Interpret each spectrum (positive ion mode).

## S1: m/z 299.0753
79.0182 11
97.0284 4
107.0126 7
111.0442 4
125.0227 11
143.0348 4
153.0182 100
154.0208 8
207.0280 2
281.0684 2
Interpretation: The ion is C13H15O8+. Estimated probability 1.00. Elutes at 9.1 min.
Chance of each structure: O=C(OC1COC2C(O)COC12)c1cc(O)c(O)c(O)c1 as [M+H]+: 8% | CC1OC(O)C(OC(=O)c2cc(O)c(O)c(O)c2)C(O)C1O as [M+H-H2O]+ (in silico): 6% | CC(O)C(O)C(O)C(C=O)OC(=O)c1cc(O)c(O)c(O)c1 as [M+H-H2O]+ (in silico): 6% | CC1OC(O)C(O)C(OC(=O)c2cc(O)c(O)c(O)c2)C1O as [M+H-H2O]+: 5% | not listed: 75%
Peaks: m/z 79.0182 C5H3O+ | m/z 125.0227 C6H5O3+ (C7H10O5 lost) | m/z 153.0182 C7H5O4+ (C6H10O4 lost)

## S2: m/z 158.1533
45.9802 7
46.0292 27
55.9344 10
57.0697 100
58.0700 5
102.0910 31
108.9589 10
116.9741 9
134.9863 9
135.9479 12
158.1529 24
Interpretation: Likely formula C9H19NO ([M+H]+, ion C9H20NO+). Estimated probability 0.95. Elutes at 13.2 min.
Peaks: m/z 46.0292 CH4NO+ (C8H16 lost) | m/z 57.0697 C4H9+ (C5H11NO lost) | m/z 102.0910 C5H12NO+ (C4H8 lost) | m/z 158.1529 C9H20NO+ (precursor)

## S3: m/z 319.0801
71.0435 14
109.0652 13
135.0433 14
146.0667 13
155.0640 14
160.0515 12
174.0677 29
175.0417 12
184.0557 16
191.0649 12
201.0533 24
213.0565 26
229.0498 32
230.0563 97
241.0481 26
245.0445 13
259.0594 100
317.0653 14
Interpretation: The ion is C16H15O7+. Estimated probability 0.99. Elutes at 7.9 min.
Peaks: m/z 109.0652 C7H9O+ | m/z 135.0433 C8H7O2+ (C8H8O5 lost) | m/z 160.0515 C10H8O2+• | m/z 174.0677 C11H10O2+• | m/z 201.0533 C12H9O3+ (C4H6O4 lost) | m/z 230.0563 C13H10O4+• | m/z 241.0481 C14H9O4+ (C2H6O3 lost) | m/z 245.0445 C13H9O5+ (C3H6O2 lost) | m/z 259.0594 C14H11O5+ (C2H4O2 lost)

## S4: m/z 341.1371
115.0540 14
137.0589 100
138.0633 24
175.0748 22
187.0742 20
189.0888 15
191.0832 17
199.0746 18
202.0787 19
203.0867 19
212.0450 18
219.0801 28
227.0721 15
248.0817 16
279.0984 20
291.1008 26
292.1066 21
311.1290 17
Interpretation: The ion is C20H21O5+. Estimated probability 1.00. Elutes at 7.6 min.
Peaks: m/z 115.0540 C9H7+ | m/z 137.0589 C8H9O2+ | m/z 175.0748 C11H11O2+ (C9H10O3 lost) | m/z 187.0742 C12H11O2+ (C8H10O3 lost) | m/z 199.0746 C13H11O2+ (C7H10O3 lost) | m/z 219.0801 C16H11O+ (C4H10O4 lost) | m/z 248.0817 C17H12O2+• | m/z 291.1008 C19H15O3+ (CH6O2 lost)

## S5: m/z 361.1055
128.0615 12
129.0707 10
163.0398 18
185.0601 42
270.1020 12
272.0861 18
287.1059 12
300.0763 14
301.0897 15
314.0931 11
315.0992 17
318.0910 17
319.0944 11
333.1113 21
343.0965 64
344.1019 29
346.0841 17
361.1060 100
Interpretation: Likely formula C22H16O5 ([M+H]+, ion C22H17O5+). Estimated probability 0.91. Elutes at 12.1 min.
Peaks: m/z 128.0615 C10H8+• | m/z 185.0601 C12H9O2+ (C10H8O3 lost) | m/z 287.1059 C20H15O2+ (C2H2O3 lost) | m/z 300.0763 C20H12O3+• | m/z 314.0931 C21H14O3+• | m/z 319.0944 C20H15O4+ (C2H2O lost) | m/z 333.1113 C21H17O4+ (CO lost) | m/z 343.0965 C22H15O4+ (H2O lost) | m/z 361.1060 C22H17O5+ (precursor)

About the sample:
Organism: Nepenthes x ventrata
MS platform: Bruker Daltonics maXis series
Time: 72 h
Material: leaf blade
Method: concentrated injection, positive mode
Treatment: untreated (no prey)
Extract: polar (methanol buffer)
Project: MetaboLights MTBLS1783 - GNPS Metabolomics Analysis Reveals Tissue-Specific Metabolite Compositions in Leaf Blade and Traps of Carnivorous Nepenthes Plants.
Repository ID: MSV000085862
